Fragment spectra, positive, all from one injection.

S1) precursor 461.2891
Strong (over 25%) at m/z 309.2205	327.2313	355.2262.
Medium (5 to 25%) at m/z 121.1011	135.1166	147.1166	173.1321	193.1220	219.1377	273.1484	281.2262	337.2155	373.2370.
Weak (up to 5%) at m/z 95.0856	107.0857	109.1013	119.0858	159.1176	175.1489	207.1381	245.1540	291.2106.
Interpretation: Ion formula C27H41O6+; adduct and structure open. Confidence 0.99. Elutes at 10.7 min.
Fragment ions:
95.0856 = C7H11+
107.0857 = C8H11+
109.1013 = C8H13+
121.1011 = C9H13+
135.1166 = C10H15+
147.1166 = C11H15+
159.1176 = C12H15+
173.1321 = C13H17+
175.1489 = C13H19+
193.1220 = C12H17O2+
219.1377 = C14H19O2+
273.1484 = C17H21O3+
281.2262 = C21H29+
309.2205 = C22H29O+
327.2313 = C22H31O2+
355.2262 = C23H31O3+
373.2370 = C23H33O4+

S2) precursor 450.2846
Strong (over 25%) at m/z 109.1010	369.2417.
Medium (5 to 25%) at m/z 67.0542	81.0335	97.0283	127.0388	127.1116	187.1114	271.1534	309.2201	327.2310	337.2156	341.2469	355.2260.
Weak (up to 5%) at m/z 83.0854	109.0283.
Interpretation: Tentative composition C25H40NO6+. Confidence 0.76. Elutes at 10.8 min.
Fragment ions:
67.0542 = C5H7+
81.0335 = C5H5O+
97.0283 = C5H5O2+
109.0283 = C6H5O2+
109.1010 = C8H13+
127.0388 = C6H7O3+
127.1116 = C8H15O+
187.1114 = C13H15O+
271.1534 = C14H23O5+
309.2201 = C22H29O+
327.2310 = C22H31O2+
337.2156 = C23H29O2+
341.2469 = C23H33O2+
355.2260 = C23H31O3+
369.2417 = C24H33O3+

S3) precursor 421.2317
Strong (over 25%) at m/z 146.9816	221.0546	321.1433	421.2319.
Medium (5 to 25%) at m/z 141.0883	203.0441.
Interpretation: Ion C18H39NaO7P+, likely [M+Na]+ of C18H39O7P; structure open. Confidence 1.00. Elutes at 10.8 min.
Fragment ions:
141.0883 = C6H14NaO2+
146.9816 = C2H5NaO4P+
203.0441 = C6H13NaO4P+
221.0546 = C6H15NaO5P+
321.1433 = C12H27NaO6P+
421.2319 = C18H39NaO7P+ precursor
Chance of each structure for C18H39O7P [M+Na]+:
Tri(butoxyethyl)phosphate, CCCCOCCOP(=O)(OCCOCCCC)OCCOCCCC: 17%
something else: 83%

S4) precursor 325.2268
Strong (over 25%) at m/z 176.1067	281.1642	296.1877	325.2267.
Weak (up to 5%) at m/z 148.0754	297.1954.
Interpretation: Ion formula C21H29N2O+; adduct and structure open. Class: Benzene and substituted derivatives. Confidence 1.00. Elutes at 10.9 min.
Fragment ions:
148.0754 = C9H10NO+
176.1067 = C11H14NO+
281.1642 = C18H21N2O+
296.1877 = C19H24N2O+•
297.1954 = C19H25N2O+
325.2267 = C21H29N2O+ precursor

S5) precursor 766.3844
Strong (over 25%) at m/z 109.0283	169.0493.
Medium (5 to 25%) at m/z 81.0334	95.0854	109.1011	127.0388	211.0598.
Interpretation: Ion C35H60NO17+, likely [M+NH4]+ of C35H56O17; structure open. Class: Saccharolipids. Confidence 0.98. Elutes at 10.9 min.
Fragment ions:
81.0334 = C5H5O+
95.0854 = C7H11+
109.0283 = C6H5O2+
109.1011 = C8H13+
127.0388 = C6H7O3+
169.0493 = C8H9O4+
211.0598 = C10H11O5+

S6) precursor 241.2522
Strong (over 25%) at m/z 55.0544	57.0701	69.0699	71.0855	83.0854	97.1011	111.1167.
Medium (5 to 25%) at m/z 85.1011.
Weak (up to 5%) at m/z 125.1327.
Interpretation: Ion formula C16H33O+; adduct and structure open. Confidence 1.00. Elutes at 11.0 min.
Fragment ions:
55.0544 = C4H7+
57.0701 = C4H9+
69.0699 = C5H9+
71.0855 = C5H11+
83.0854 = C6H11+
85.1011 = C6H13+
97.1011 = C7H13+
111.1167 = C8H15+

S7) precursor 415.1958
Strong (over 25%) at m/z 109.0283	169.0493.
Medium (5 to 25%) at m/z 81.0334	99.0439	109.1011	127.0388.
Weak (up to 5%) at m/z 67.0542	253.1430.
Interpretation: Ion formula C20H31O9+; adduct and structure open. Confidence 0.99. Elutes at 11.1 min.
Fragment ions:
67.0542 = C5H7+
81.0334 = C5H5O+
99.0439 = C5H7O2+
109.0283 = C6H5O2+
109.1011 = C8H13+
127.0388 = C6H7O3+
169.0493 = C8H9O4+

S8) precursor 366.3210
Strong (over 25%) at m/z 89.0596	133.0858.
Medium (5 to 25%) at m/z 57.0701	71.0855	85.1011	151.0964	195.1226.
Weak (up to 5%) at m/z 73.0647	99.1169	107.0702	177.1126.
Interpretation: Ion C19H44NO5+, likely [M+NH4]+ of C19H40O5; structure open. Confidence 0.98. Elutes at 11.1 min.
Fragment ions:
57.0701 = C4H9+
71.0855 = C5H11+
85.1011 = C6H13+
107.0702 = C4H11O3+
151.0964 = C6H15O4+
195.1226 = C8H19O5+
Chance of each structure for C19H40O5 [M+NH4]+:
2-[2-[2-(2-undecoxyethoxy)ethoxy]ethoxy]ethanol, CCCCCCCCCCCOCCOCCOCCOCCO: 50%
2-[2-[2-[2-(9-methyldecoxy)ethoxy]ethoxy]ethoxy]ethanol, CC(C)CCCCCCCCOCCOCCOCCOCCO: 4%
something else: 46%

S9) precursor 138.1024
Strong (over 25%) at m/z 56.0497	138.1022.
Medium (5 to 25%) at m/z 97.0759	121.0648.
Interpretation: Ion formula C7H12N3+; adduct and structure open. Confidence 1.00. Elutes at 11.1 min.
Fragment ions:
56.0497 = C3H6N+
97.0759 = C5H9N2+
138.1022 = C7H12N3+ precursor
Chance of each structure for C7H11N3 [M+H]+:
2-ethyl-4,6-dimethyl-1,3,5-triazine, CCc1nc(C)nc(C)n1: 10%
something else: 90%

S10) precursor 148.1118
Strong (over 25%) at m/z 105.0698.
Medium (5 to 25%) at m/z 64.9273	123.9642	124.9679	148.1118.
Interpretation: Ion formula C10H14N+; adduct and structure open. Confidence 0.99. Elutes at 11.2 min.
Fragment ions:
105.0698 = C8H9+
148.1118 = C10H14N+ precursor

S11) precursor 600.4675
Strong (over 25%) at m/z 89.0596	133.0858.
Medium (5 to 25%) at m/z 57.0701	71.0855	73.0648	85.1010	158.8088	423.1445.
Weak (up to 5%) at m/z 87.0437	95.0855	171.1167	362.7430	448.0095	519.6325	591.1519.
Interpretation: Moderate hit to Polidocanol, CCCCCCCCCCCCOCCOCCOCCOCCOCCOCCOCCOCCOCCO; C30H62O10 as [M+NH4]+. The formula is firmer than the structure. Chain isomers are possible. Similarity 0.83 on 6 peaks. Elutes at 11.3 min.
Fragment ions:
57.0701 = C4H9+
71.0855 = C5H11+
73.0648 = C4H9O+
85.1010 = C6H13+
89.0596 = C4H9O2+
133.0858 = C6H13O3+

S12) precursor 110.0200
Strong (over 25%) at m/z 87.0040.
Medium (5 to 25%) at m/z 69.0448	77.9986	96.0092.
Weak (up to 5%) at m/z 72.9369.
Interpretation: No confident match or formula. Elutes at 11.7 min.

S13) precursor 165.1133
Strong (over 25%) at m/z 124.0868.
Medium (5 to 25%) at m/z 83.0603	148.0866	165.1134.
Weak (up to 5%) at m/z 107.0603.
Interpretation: Ion formula C8H13N4+; adduct and structure open. Confidence 1.00. Elutes at 11.9 min.
Fragment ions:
83.0603 = C4H7N2+
124.0868 = C6H10N3+
148.0866 = C8H10N3+
165.1134 = C8H13N4+ precursor

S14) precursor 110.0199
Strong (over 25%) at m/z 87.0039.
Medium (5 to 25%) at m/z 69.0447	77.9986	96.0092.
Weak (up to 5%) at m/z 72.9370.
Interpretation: Not annotated. Elutes at 12.1 min.

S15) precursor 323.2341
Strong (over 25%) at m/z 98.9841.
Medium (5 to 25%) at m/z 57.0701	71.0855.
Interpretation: Ion C16H36O4P+, likely [M+H]+ of C16H35O4P; structure open. Confidence 1.00. Elutes at 12.2 min.
Fragment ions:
57.0701 = C4H9+
71.0855 = C5H11+
98.9841 = H4O4P+
Chance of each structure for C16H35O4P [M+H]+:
Bis(2-ethylhexyl) phosphate, CCCCC(CC)COP(=O)(O)OCC(CC)CCCC: 30%
dioctyl hydrogen phosphate, CCCCCCCCOP(=O)(O)OCCCCCCCC: 4%
bis(6-methylheptyl) hydrogen phosphate, CC(C)CCCCCOP(=O)(O)OCCCCCC(C)C: 3%
something else: 63%

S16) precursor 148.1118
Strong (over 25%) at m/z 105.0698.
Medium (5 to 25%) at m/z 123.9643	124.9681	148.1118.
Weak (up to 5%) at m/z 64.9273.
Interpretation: Ion formula C10H14N+; adduct and structure open. Confidence 0.99. Elutes at 12.4 min.
Fragment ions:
105.0698 = C8H9+
148.1118 = C10H14N+ precursor

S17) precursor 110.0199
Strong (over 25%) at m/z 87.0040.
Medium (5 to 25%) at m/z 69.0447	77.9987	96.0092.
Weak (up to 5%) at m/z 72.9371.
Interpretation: Unknown. Elutes at 12.4 min.

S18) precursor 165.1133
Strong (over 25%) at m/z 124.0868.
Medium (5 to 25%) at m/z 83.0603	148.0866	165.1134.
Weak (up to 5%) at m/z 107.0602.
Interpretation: Ion formula C8H13N4+; adduct and structure open. Confidence 1.00. Elutes at 12.6 min.
Fragment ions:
83.0603 = C4H7N2+
107.0602 = C6H7N2+
124.0868 = C6H10N3+
148.0866 = C8H10N3+
165.1134 = C8H13N4+ precursor

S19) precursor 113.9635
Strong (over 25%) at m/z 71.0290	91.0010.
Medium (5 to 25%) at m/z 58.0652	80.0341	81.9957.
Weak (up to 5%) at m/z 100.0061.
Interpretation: No annotation. Elutes at 13.3 min.

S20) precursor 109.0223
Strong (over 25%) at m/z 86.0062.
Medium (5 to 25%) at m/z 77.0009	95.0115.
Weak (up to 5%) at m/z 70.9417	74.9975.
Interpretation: Unassigned. Elutes at 13.3 min.

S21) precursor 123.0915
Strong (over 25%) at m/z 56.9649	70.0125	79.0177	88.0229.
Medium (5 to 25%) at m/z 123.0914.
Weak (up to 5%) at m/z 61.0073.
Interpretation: No annotation. Elutes at 13.3 min.

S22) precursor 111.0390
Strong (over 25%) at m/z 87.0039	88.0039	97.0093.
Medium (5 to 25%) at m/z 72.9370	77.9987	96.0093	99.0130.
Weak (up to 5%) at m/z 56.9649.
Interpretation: No annotation. Elutes at 13.3 min.

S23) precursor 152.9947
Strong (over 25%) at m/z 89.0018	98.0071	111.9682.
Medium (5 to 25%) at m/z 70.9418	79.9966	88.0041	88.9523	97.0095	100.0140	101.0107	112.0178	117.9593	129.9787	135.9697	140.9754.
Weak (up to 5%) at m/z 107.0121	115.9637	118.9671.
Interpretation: Unknown. Elutes at 13.3 min.

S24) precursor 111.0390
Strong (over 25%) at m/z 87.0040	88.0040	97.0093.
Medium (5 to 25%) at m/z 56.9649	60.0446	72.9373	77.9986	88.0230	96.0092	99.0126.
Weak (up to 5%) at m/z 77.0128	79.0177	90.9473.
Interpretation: Unassigned. Elutes at 13.4 min.

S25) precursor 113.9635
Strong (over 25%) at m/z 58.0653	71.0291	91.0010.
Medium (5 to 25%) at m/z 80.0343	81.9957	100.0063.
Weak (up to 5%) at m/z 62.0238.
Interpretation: No annotation. Elutes at 13.4 min.

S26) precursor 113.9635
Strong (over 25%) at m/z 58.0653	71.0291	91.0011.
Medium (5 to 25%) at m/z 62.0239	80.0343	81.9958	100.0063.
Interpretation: Not annotated. Elutes at 13.5 min.

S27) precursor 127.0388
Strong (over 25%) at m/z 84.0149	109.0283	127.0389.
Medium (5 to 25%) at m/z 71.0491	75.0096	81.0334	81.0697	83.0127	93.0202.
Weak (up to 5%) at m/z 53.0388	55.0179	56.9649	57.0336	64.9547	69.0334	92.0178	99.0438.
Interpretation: Ion formula C6H7O3+; adduct and structure open. Confidence 1.00. Elutes at 14.4 min.
Fragment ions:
53.0388 = C4H5+
55.0179 = C3H3O+
57.0336 = C3H5O+
69.0334 = C4H5O+
71.0491 = C4H7O+
81.0334 = C5H5O+
83.0127 = C4H3O2+
99.0438 = C5H7O2+
109.0283 = C6H5O2+
127.0389 = C6H7O3+ precursor

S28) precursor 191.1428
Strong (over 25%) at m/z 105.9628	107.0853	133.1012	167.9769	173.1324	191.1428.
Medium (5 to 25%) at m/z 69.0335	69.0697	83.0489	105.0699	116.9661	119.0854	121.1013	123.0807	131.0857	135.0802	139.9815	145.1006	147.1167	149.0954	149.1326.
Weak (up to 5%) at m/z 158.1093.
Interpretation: Ion formula C13H19O+; adduct and structure open. Confidence 1.00. Elutes at 14.8 min.
Fragment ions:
69.0335 = C4H5O+
69.0697 = C5H9+
83.0489 = C5H7O+
105.0699 = C8H9+
107.0853 = C8H11+
119.0854 = C9H11+
121.1013 = C9H13+
123.0807 = C8H11O+
131.0857 = C10H11+
133.1012 = C10H13+
135.0802 = C9H11O+
145.1006 = C11H13+
147.1167 = C11H15+
149.0954 = C10H13O+
149.1326 = C11H17+
158.1093 = C12H14+•
173.1324 = C13H17+
191.1428 = C13H19O+ precursor

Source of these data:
Source: Nicotiana benthamiana
MS platform: Q Exactive
Sample metadata: genotype: transient expression of PmSPS1, KOMT1 and CYP719A26; treatment: fed cinnamic acid-d6
Project: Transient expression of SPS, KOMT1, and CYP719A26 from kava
